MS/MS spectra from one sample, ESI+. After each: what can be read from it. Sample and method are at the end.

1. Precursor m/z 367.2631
- 67.0548	370 "C5H7+"
- 81.0706	661 "C6H9+"
- 91.0546	602 "C7H7+"
- 93.0704	834 "C7H9+"
- 95.0495	359 "C6H7O+"
- 95.0860	507 "C7H11+"
- 105.0703	999 "C8H9+"
- 107.0858	659 "C8H11+"
- 109.1018	502 "C8H13+"
- 119.0858	927 "C9H11+"
- 121.1019	542 "C9H13+"
- 131.0857	516 "C10H11+"
- 133.1013	724 "C10H13+"
- 143.0856	480 "C11H11+"
- 145.1009	506 "C11H13+"
- 157.1010	517 "C12H13+"
- 159.1168	452 "C12H15+"
- 161.0961	336 "C11H13O+"
Annotation: The ion is C25H35O2+. Class: Prenol lipids. Energy setting: 27.5.

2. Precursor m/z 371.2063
- 69.0343	173 "C4H5O+"
- 69.0706	999 "C5H9+"
- 81.0705	133 "C6H9+"
- 85.0290	256 "C4H5O2+"
- 95.0860	334 "C7H11+"
- 97.0289	92 "C5H5O2+"
- 107.0859	200 "C8H11+"
- 109.1016	91 "C8H13+"
- 121.1014	177 "C9H13+"
- 127.0392	133 "C6H7O3+"
- 133.1012	111 "C10H13+"
- 135.1169	240 "C10H15+"
- 137.1324	123 "C10H17+"
- 163.1480	127 "C12H19+"
- 173.1326	88 "C13H17+"
- 181.1584	105 "C12H21O+"
- 191.1430	226 "C13H19O+"
- 209.1535	160 "C13H21O2+"
Annotation: The ion is C19H31O7+. Energy setting: 27.5.

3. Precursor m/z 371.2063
- 67.0551	113 "C5H7+"
- 69.0706	184 "C5H9+"
- 81.0705	239 "C6H9+"
- 85.0655	122 "C5H9O+"
- 91.0544	113 "C7H7+"
- 93.0705	245 "C7H9+"
- 95.0860	144 "C7H11+"
- 105.0704	142 "C8H9+"
- 107.0859	198 "C8H11+"
- 109.0651	123 "C7H9O+"
- 109.1014	185 "C8H13+"
- 121.0650	152 "C8H9O+"
- 121.1014	168 "C9H13+"
- 133.1013	159 "C10H13+"
- 137.0596	200 "C8H9O2+"
- 147.1169	317 "C11H15+"
- 191.1430	999 "C13H19O+"
- 217.0860	114
Annotation: C19H31O7+; most likely C19H30O7 as [M+H]+. No structure assigned. Energy setting: 27.5.

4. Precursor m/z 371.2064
- 67.0550	189 "C5H7+"
- 69.0343	375 "C4H5O+"
- 69.0707	197 "C5H9+"
- 81.0705	259 "C6H9+"
- 85.0290	999 "C4H5O2+"
- 93.0704	206 "C7H9+"
- 95.0497	260 "C6H7O+"
- 95.0861	211 "C7H11+"
- 97.0289	354 "C5H5O2+"
- 105.0702	219 "C8H9+"
- 107.0860	191 "C8H11+"
- 123.0806	221 "C8H11O+"
- 127.0392	304 "C6H7O3+"
- 135.0805	413 "C9H11O+"
- 145.0496	445 "C6H9O4+"
- 165.1275	670 "C11H17O+"
- 191.1430	979 "C13H19O+"
- 371.2063	826 "C19H31O7+ (precursor)"
Annotation: The ion is C19H31O7+. Energy setting: 27.5.

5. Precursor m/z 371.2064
- 55.0552	266 "C4H7+"
- 69.0343	328 "C4H5O+"
- 69.0706	395 "C5H9+"
- 81.0706	999 "C6H9+"
- 83.0862	515 "C6H11+"
- 85.0291	434 "C4H5O2+"
- 93.0705	325 "C7H9+"
- 107.0859	450 "C8H11+"
- 109.0651	673 "C7H9O+"
- 109.1015	375 "C8H13+"
- 121.1014	352 "C9H13+"
- 123.1168	283 "C9H15+"
- 127.0389	376 "C6H7O3+"
- 133.1013	326 "C10H13+"
- 149.1327	565 "C11H17+"
- 167.1431	754 "C11H19O+"
- 191.1428	450 "C13H19O+"
- 209.1536	486 "C13H21O2+"
Annotation: The ion is C19H31O7+. Energy setting: 27.5.

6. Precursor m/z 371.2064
- 61.0292	134 "C2H5O2+"
- 69.0343	358 "C4H5O+"
- 69.0706	206 "C5H9+"
- 81.0341	160 "C5H5O+"
- 81.0706	177 "C6H9+"
- 85.0290	963 "C4H5O2+"
- 95.0496	189 "C6H7O+"
- 97.0289	330 "C5H5O2+"
- 105.0702	156 "C8H9+"
- 107.0858	163 "C8H11+"
- 123.0807	238 "C8H11O+"
- 127.0392	253 "C6H7O3+"
- 135.0805	369 "C9H11O+"
- 145.0495	427 "C6H9O4+"
- 165.1274	714 "C11H17O+"
- 191.1430	999 "C13H19O+"
- 209.1536	193 "C13H21O2+"
- 371.2063	770 "C19H31O7+ (precursor)"
Annotation: The ion is C19H31O7+. Energy setting: 27.5.

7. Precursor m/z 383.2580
- 67.0550	365 "C5H7+"
- 79.0549	311 "C6H7+"
- 81.0706	347 "C6H9+"
- 91.0549	407 "C7H7+"
- 93.0704	970 "C7H9+"
- 95.0861	418 "C7H11+"
- 105.0703	804 "C8H9+"
- 107.0859	438 "C8H11+"
- 119.0857	609 "C9H11+"
- 121.1015	406 "C9H13+"
- 123.0805	319 "C8H11O+"
- 133.1012	329 "C10H13+"
- 145.1013	367 "C11H13+"
- 151.0754	322 "C9H11O2+"
- 157.1013	375 "C12H13+"
- 165.0910	398 "C10H13O2+"
- 221.1536	937 "C14H21O2+"
- 383.2578	999 "C25H35O3+ (precursor)"
Annotation: C25H35O3+; most likely C25H34O3 as [M+H]+. No structure assigned. Class: Prenol lipids. Energy setting: 27.5.
Chance of each structure for C25H34O3 [M+H]+: 5,6-epoxy-3-hydroxy-5,6-dihydro-12'-apo-beta-caroten-12'-al, CC(C=O)=CC=CC=C(C)C=CC=C(C)C=CC12OC1(C)CC(O)CC2(C)C 25%; CC(C=O)=CC=CC=C(C)C=CC=C(C)C=C=C1C(C)(C)CC(O)CC1(C)O 4%; CC(C=CC=C(C)C=CC1=C(C)C(=O)C(O)CC1(C)C)=CC=CC=C(C)CO (in silico) 3%; none of these 68%

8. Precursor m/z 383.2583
- 67.0551	378 "C5H7+"
- 81.0706	335 "C6H9+"
- 91.0548	404 "C7H7+"
- 93.0705	779 "C7H9+"
- 95.0861	305 "C7H11+"
- 105.0704	579 "C8H9+"
- 107.0860	386 "C8H11+"
- 109.1016	288 "C8H13+"
- 119.0859	503 "C9H11+"
- 121.1015	418 "C9H13+"
- 131.0859	284 "C10H11+"
- 133.1014	317 "C10H13+"
- 145.1014	402 "C11H13+"
- 151.0754	295 "C9H11O2+"
- 157.1014	362 "C12H13+"
- 165.0911	277 "C10H13O2+"
- 221.1538	767 "C14H21O2+"
- 383.2582	999 "C25H35O3+ (precursor)"
Annotation: C25H35O3+; most likely C25H34O3 as [M+H]+. No structure assigned. Energy setting: 27.5.
Chance of each structure for C25H34O3 [M+H]+: 5,6-epoxy-3-hydroxy-5,6-dihydro-12'-apo-beta-caroten-12'-al, CC(C=O)=CC=CC=C(C)C=CC=C(C)C=CC12OC1(C)CC(O)CC2(C)C 25%; CC(C=O)=CC=CC=C(C)C=CC=C(C)C=C=C1C(C)(C)CC(O)CC1(C)O 4%; CC(C=CC=C(C)C=CC1=C(C)C(=O)C(O)CC1(C)C)=CC=CC=C(C)CO (in silico) 3%; none of these 68%

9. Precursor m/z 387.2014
- 69.0343	294 "C4H5O+"
- 85.0290	618 "C4H5O2+"
- 91.0548	253 "C7H7+"
- 93.0704	234 "C7H9+"
- 95.0860	202 "C7H11+"
- 97.0290	243 "C5H5O2+"
- 105.0703	210 "C8H9+"
- 107.0861	231 "C8H11+"
- 121.1017	208 "C9H13+"
- 123.0808	316 "C8H11O+"
- 151.0755	289 "C9H11O2+"
- 163.1117	532 "C11H15O+"
- 181.1223	266 "C11H17O2+"
- 189.1274	298 "C13H17O+"
- 207.1380	999 "C13H19O2+"
- 225.1485	578 "C13H21O3+"
- 246.1415	300
- 387.2025	341 "C19H31O8+ (precursor)"
Annotation: C19H31O8+; most likely C19H30O8 as [M+H]+. No structure assigned. Energy setting: 27.5.

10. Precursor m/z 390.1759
- 69.0342	31
- 79.0549	70 "C6H7+"
- 81.0579	49
- 81.0706	30
- 85.0291	115 "C4H5O2+"
- 91.0547	43 "C7H7+"
- 96.0813	154
- 97.0289	42 "C5H5O2+"
- 103.0547	47 "C8H7+"
- 105.0703	322 "C8H9+"
- 107.0495	34
- 115.0545	70 "C9H7+"
- 119.0492	48 "C8H7O+"
- 124.0759	999
- 133.0650	328 "C9H9O+"
- 161.0598	689 "C10H9O2+"
- 193.0861	550 "C11H13O3+"
- 211.0965	113 "C11H15O4+"
Annotation: The ion is C17H28NO9+. Energy setting: 27.5.

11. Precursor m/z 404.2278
- 81.0706	87 "C6H9+"
- 85.0291	313 "C4H5O2+"
- 91.0548	77 "C7H7+"
- 93.0705	79 "C7H9+"
- 105.0703	129 "C8H9+"
- 107.0860	136 "C8H11+"
- 119.0858	153 "C9H11+"
- 121.1014	112 "C9H13+"
- 123.1170	227 "C9H15+"
- 131.0856	103 "C10H11+"
- 135.0805	136 "C9H11O+"
- 138.0914	964
- 147.1167	127 "C11H15+"
- 149.0961	145 "C10H13O+"
- 156.0929	105 "C12H12+•"
- 171.1168	190 "C13H15+"
- 189.1275	289 "C13H17O+"
- 207.1381	999 "C13H19O2+"
Annotation: The ion is C19H34NO8+. Class: Prenol lipids. Energy setting: 27.5.

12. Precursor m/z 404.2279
- 81.0706	87 "C6H9+"
- 83.0499	77 "C5H7O+"
- 85.0291	217 "C4H5O2+"
- 105.0704	75 "C8H9+"
- 107.0859	110 "C8H11+"
- 109.0651	132 "C7H9O+"
- 109.1016	71 "C8H13+"
- 119.0858	111 "C9H11+"
- 121.1014	149 "C9H13+"
- 123.0802	70 "C8H11O+"
- 123.1170	185 "C9H15+"
- 137.0962	331 "C9H13O+"
- 147.1167	163 "C11H15+"
- 161.1328	68 "C12H17+"
- 165.1276	999 "C11H17O+"
- 179.1434	94 "C12H19O+"
- 189.1273	168 "C13H17O+"
- 207.1381	520 "C13H19O2+"
Annotation: C19H34NO8+; most likely C19H30O8 as [M+NH4]+. No structure assigned. Energy setting: 27.5.
Chance of each structure for C19H30O8 [M+NH4]+: CC(=O)CCC1=C(C)C(=O)C(OC2OC(CO)C(O)C(O)C2O)CC1(C)C 7%; CC(=O)C=CC12OC1(C)CC(OC1OC(CO)C(O)C(O)C1O)CC2(C)C 3%; none of these 90%

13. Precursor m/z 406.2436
- 69.0343	263 "C4H5O+"
- 71.0500	367 "C4H7O+"
- 81.0706	354 "C6H9+"
- 85.0291	378 "C4H5O2+"
- 95.0861	216 "C7H11+"
- 107.0860	317 "C8H11+"
- 109.0289	212 "C6H5O2+"
- 109.0652	999 "C7H9O+"
- 109.1015	300 "C8H13+"
- 121.1015	419 "C9H13+"
- 127.0393	431 "C6H7O3+"
- 133.1013	321 "C10H13+"
- 135.0806	398 "C9H11O+"
- 139.1119	384 "C9H15O+"
- 173.1328	383 "C13H17+"
- 191.1431	976 "C13H19O+"
- 209.1537	696 "C13H21O2+"
- 227.1644	560 "C13H23O3+"
Annotation: C19H36NO8+; most likely C19H32O8 as [M+NH4]+. No structure assigned. Energy setting: 27.5.

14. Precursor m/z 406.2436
- 69.0707	73 "C5H9+"
- 79.0549	221 "C6H7+"
- 81.0705	355 "C6H9+"
- 85.0291	94 "C4H5O2+"
- 93.0704	125 "C7H9+"
- 95.0861	127 "C7H11+"
- 97.0653	96 "C6H9O+"
- 105.0703	79 "C8H9+"
- 107.0859	999 "C8H11+"
- 119.0859	75 "C9H11+"
- 121.1014	254 "C9H13+"
- 135.1169	74 "C10H15+"
- 161.1326	128 "C12H17+"
- 163.1481	154 "C12H19+"
- 179.1431	957 "C12H19O+"
- 191.1431	297 "C13H19O+"
- 193.1589	129 "C13H21O+"
- 209.1536	413 "C13H21O2+"
Annotation: C19H36NO8+; most likely C19H32O8 as [M+NH4]+. No structure assigned. Energy setting: 27.5.

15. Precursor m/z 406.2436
- 81.0707	220 "C6H9+"
- 91.0548	298 "C7H7+"
- 93.0704	279 "C7H9+"
- 98.9758	667
- 105.0703	633 "C8H9+"
- 107.0860	513 "C8H11+"
- 109.0651	345 "C7H9O+"
- 116.9862	370
- 119.0858	644 "C9H11+"
- 121.1013	480 "C9H13+"
- 133.1014	461 "C10H13+"
- 147.1169	999 "C11H15+"
- 173.1325	286 "C13H17+"
- 177.0069	266
- 191.1435	377 "C13H19O+"
- 207.1377	251 "C13H19O2+"
- 209.1546	588 "C13H21O2+"
- 305.1061	492
Annotation: C19H36NO8+; most likely C19H32O8 as [M+NH4]+. No structure assigned. Energy setting: 27.5.

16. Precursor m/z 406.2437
- 79.0549	277 "C6H7+"
- 81.0706	435 "C6H9+"
- 85.0291	371 "C4H5O2+"
- 93.0704	326 "C7H9+"
- 95.0861	374 "C7H11+"
- 99.0446	661 "C5H7O2+"
- 105.0704	286 "C8H9+"
- 107.0860	999 "C8H11+"
- 109.1015	212 "C8H13+"
- 121.1015	515 "C9H13+"
- 161.1324	278 "C12H17+"
- 163.1482	209 "C12H19+"
- 173.1326	209 "C13H17+"
- 179.1432	787 "C12H19O+"
- 191.1067	230 "C12H15O2+"
- 191.1431	639 "C13H19O+"
- 197.1536	315 "C12H21O2+"
- 209.1537	816 "C13H21O2+"
Annotation: C19H36NO8+; most likely C19H32O8 as [M+NH4]+. No structure assigned. Energy setting: 27.5.

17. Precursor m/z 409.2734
- 67.0550	241 "C5H7+"
- 79.0549	250 "C6H7+"
- 81.0705	396 "C6H9+"
- 91.0548	466 "C7H7+"
- 93.0704	455 "C7H9+"
- 95.0496	601 "C6H7O+"
- 95.0860	384 "C7H11+"
- 105.0703	999 "C8H9+"
- 107.0859	340 "C8H11+"
- 119.0858	604 "C9H11+"
- 131.0857	277 "C10H11+"
- 145.1012	441 "C11H13+"
- 147.1166	351 "C11H15+"
- 157.1013	253 "C12H13+"
- 165.0910	294 "C10H13O2+"
- 175.1115	306 "C12H15O+"
- 221.1535	806 "C14H21O2+"
- 409.2735	666 "C27H37O3+ (precursor)"
Annotation: The ion is C27H37O3+. Class: Prenol lipids. Energy setting: 27.5.

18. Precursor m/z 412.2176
- 57.0344	142 "C3H5O+"
- 61.0293	131 "C2H5O2+"
- 69.0343	281 "C4H5O+"
- 69.9399	68
- 71.0499	75 "C4H7O+"
- 73.0292	673 "C3H5O2+"
- 81.0342	65 "C5H5O+"
- 85.0291	999 "C4H5O2+"
- 97.0289	492 "C5H5O2+"
- 109.0288	82 "C6H5O2+"
- 115.0393	275 "C5H7O3+"
- 127.0393	314 "C6H7O3+"
- 133.0497	343 "C5H9O4+"
- 145.0496	503 "C6H9O4+"
- 163.0602	302 "C6H11O5+"
- 259.0812	149
- 263.1491	101 "C12H23O6+"
- 295.1033	61 "C11H19O9+"
Annotation: C17H30O10, seen as [M+NH4]+. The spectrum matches 3-Hexenylvicianoside, CCC=CCCOC1OC(COC2OCC(O)C(O)C2O)C(O)C(O)C1O (MSI level 2). Stereochemistry is not determined. Energy setting: 27.5.

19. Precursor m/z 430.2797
- 67.0551	41 "C5H7+"
- 71.0863	84 "C5H11+"
- 79.0549	69 "C6H7+"
- 81.0706	57 "C6H9+"
- 86.0606	114 "C4H8NO+"
- 93.0707	46 "C7H9+"
- 98.0968	61 "C6H12N+"
- 107.0859	46 "C8H11+"
- 116.1072	492 "C6H14NO+"
- 135.0805	47 "C9H11O+"
- 143.1067	64 "C8H15O2+"
- 196.1694	77 "C12H22NO+"
- 214.1801	999 "C12H24NO2+"
- 270.2057	48
- 286.2013	56 "C15H28NO4+"
- 332.2065	798 "C16H30NO6+ (loss of C6H10O)"
- 412.2698	42 "C22H38NO6+ (loss of H2O)"
- 430.2795	230 "C22H40NO7+ (precursor)"
Annotation: Best ion formula, uncertain: C22H40NO7+. Energy setting: 27.5.

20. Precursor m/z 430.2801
- 55.0551	41 "C4H7+"
- 67.0550	51 "C5H7+"
- 71.0863	43 "C5H11+"
- 79.0549	60 "C6H7+"
- 81.0705	59 "C6H9+"
- 86.0607	154 "C4H8NO+"
- 93.0703	46 "C7H9+"
- 95.0861	43 "C7H11+"
- 98.0969	83 "C6H12N+"
- 107.0860	54 "C8H11+"
- 116.1073	490 "C6H14NO+"
- 143.1067	96 "C8H15O2+"
- 214.1801	188 "C12H24NO2+"
- 270.2065	72 "C15H28NO3+"
- 286.2014	73 "C15H28NO4+"
- 314.1963	54 "C16H28NO5+"
- 332.2066	999 "C16H30NO6+ (loss of C6H10O)"
- 430.2803	292 "C22H40NO7+ (precursor)"
Annotation: Best ion formula, uncertain: C22H40NO7+. Energy setting: 27.5.

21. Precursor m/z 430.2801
- 55.0551	40 "C4H7+"
- 67.0550	39
- 79.0549	59 "C6H7+"
- 81.0706	47 "C6H9+"
- 86.0607	121 "C4H8NO+"
- 93.0705	39
- 98.0969	64 "C6H12N+"
- 107.0859	48 "C8H11+"
- 116.1074	437 "C6H14NO+"
- 143.1067	56 "C8H15O2+"
- 147.1169	92 "C11H15+"
- 214.1802	100 "C12H24NO2+"
- 256.1911	40 "C14H26NO3+"
- 270.2064	52 "C15H28NO3+"
- 286.2013	66 "C15H28NO4+"
- 314.1963	47 "C16H28NO5+"
- 332.2067	999 "C16H30NO6+ (loss of C6H10O)"
- 430.2803	190 "C22H40NO7+ (precursor)"
Annotation: Best ion formula, uncertain: C22H40NO7+. Energy setting: 27.5.

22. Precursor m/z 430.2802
- 67.0551	45 "C5H7+"
- 79.0550	61 "C6H7+"
- 81.0707	50 "C6H9+"
- 86.0607	125 "C4H8NO+"
- 93.0704	46 "C7H9+"
- 96.0814	43 "C6H10N+"
- 98.0969	57 "C6H12N+"
- 107.0859	56 "C8H11+"
- 116.1073	400 "C6H14NO+"
- 143.1066	50 "C8H15O2+"
- 147.1168	147 "C11H15+"
- 214.1802	94 "C12H24NO2+"
- 270.2057	52
- 272.0638	57
- 286.2016	63 "C15H28NO4+"
- 314.1961	52 "C16H28NO5+"
- 332.2066	999 "C16H30NO6+ (loss of C6H10O)"
- 430.2798	183 "C22H40NO7+ (precursor)"
Annotation: Best ion formula, uncertain: C22H40NO7+. Energy setting: 27.5.

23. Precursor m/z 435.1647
- 69.0343	55 "C4H5O+"
- 85.0290	95 "C4H5O2+"
- 97.0289	33
- 107.0493	26
- 145.0649	31
- 147.0439	76 "C9H7O2+"
- 167.0705	21
- 181.0497	47 "C9H9O4+"
- 227.1065	21
- 229.0860	343 "C14H13O3+"
- 233.0809	31
- 255.1013	115 "C16H15O3+"
- 273.1118	999 "C16H17O4+"
- 417.1544	20
- 435.1657	189 "C22H27O9+ (precursor)"
Annotation: The ion is C22H27O9+. Energy setting: 27.5.

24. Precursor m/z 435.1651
- 85.0291	22
- 147.0441	75 "C9H7O2+"
- 229.0860	425 "C14H13O3+"
- 255.1015	59 "C16H15O3+"
- 273.1121	999 "C16H17O4+"
- 274.1153	29
- 435.1659	167 "C22H27O9+ (precursor)"
Annotation: C22H27O9+; most likely C22H26O9 as [M+H]+. No structure assigned. Energy setting: 27.5.

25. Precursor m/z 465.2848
- 55.0551	341 "C4H7+"
- 67.0550	705 "C5H7+"
- 79.0549	617 "C6H7+"
- 81.0342	346 "C5H5O+"
- 81.0705	519 "C6H9+"
- 91.0547	437 "C7H7+"
- 93.0704	480 "C7H9+"
- 95.0496	826 "C6H7O+"
- 95.0861	238 "C7H11+"
- 105.0702	241 "C8H9+"
- 107.0858	333 "C8H11+"
- 119.0859	243 "C9H11+"
- 135.1169	316 "C10H15+"
- 193.1222	331 "C12H17O2+"
- 211.1324	447 "C12H19O3+"
- 373.2375	304 "C23H33O4+ (loss of C3H8O3)"
- 447.2755	371 "C26H39O6+ (loss of H2O)"
- 465.2853	999 "C26H41O7+ (precursor)"
Annotation: The ion is C26H41O7+. Energy setting: 27.5.

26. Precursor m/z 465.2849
- 55.0551	270 "C4H7+"
- 67.0551	742 "C5H7+"
- 79.0550	637 "C6H7+"
- 81.0342	539 "C5H5O+"
- 81.0705	475 "C6H9+"
- 83.0498	218 "C5H7O+"
- 85.0291	236 "C4H5O2+"
- 91.0548	491 "C7H7+"
- 93.0705	594 "C7H9+"
- 95.0497	542 "C6H7O+"
- 105.0703	308 "C8H9+"
- 107.0859	351 "C8H11+"
- 119.0858	232 "C9H11+"
- 135.1169	422 "C10H15+"
- 193.1223	428 "C12H17O2+"
- 211.1327	462 "C12H19O3+"
- 447.2745	275 "C26H39O6+ (loss of H2O)"
- 465.2854	999 "C26H41O7+ (precursor)"
Annotation: The ion is C26H41O7+. Energy setting: 27.5.

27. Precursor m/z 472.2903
- 69.0343	80 "C4H5O+"
- 72.0812	21
- 73.0292	22
- 85.0291	134 "C4H5O2+"
- 86.0603	20
- 86.0971	61 "C5H12N+"
- 97.0291	36
- 122.0603	73 "C7H8NO+"
- 123.0681	157 "C7H9NO+•"
- 127.0391	27
- 136.0757	89 "C8H10NO+"
- 150.0910	21
- 248.2016	27
- 274.2165	96 "C18H28NO+"
- 292.2270	643 "C18H30NO2+"
- 296.0916	216
- 310.2375	999 "C18H32NO3+"
- 472.2909	533 "C24H42NO8+ (precursor)"
Annotation: C24H42NO8+; most likely C24H41NO8 as [M+H]+. No structure assigned. Energy setting: 27.5.

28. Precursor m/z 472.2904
- 69.0343	52 "C4H5O+"
- 85.0290	124 "C4H5O2+"
- 86.0971	50 "C5H12N+"
- 97.0289	37
- 122.0602	75 "C7H8NO+"
- 123.0681	160 "C7H9NO+•"
- 127.0390	23
- 136.0756	98 "C8H10NO+"
- 150.0917	22
- 248.2009	35
- 269.0811	29
- 274.2165	106 "C18H28NO+"
- 279.0646	23
- 292.2269	672 "C18H30NO2+"
- 296.0917	240
- 310.2374	999 "C18H32NO3+"
- 311.2405	28
- 472.2902	460 "C24H42NO8+ (precursor)"
Annotation: C24H42NO8+; most likely C24H41NO8 as [M+H]+. No structure assigned. Energy setting: 27.5.

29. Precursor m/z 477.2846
- 55.0551	368 "C4H7+"
- 67.0550	377 "C5H7+"
- 79.0549	478 "C6H7+"
- 81.0342	413 "C5H5O+"
- 81.0706	361 "C6H9+"
- 91.0548	377 "C7H7+"
- 93.0704	259 "C7H9+"
- 95.0496	242 "C6H7O+"
- 97.1017	349 "C7H13+"
- 105.0702	248 "C8H9+"
- 107.0495	266 "C7H7O+"
- 121.0650	319 "C8H9O+"
- 267.1591	390 "C15H23O4+"
- 367.2262	328 "C24H31O3+"
- 385.2373	564 "C24H33O4+ (loss of C3H8O3)"
- 403.2478	255 "C24H35O5+ (loss of C3H6O2)"
- 459.2738	999 "C27H39O6+ (loss of H2O)"
- 477.2846	588 "C27H41O7+ (precursor)"
Annotation: The ion is C27H41O7+. Energy setting: 27.5.

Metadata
Study organism: Causonis japonica
Instrument: Q Exactive
Data set: Reference metabolome of Causonis japonica, several tissues, redundant spectra removed
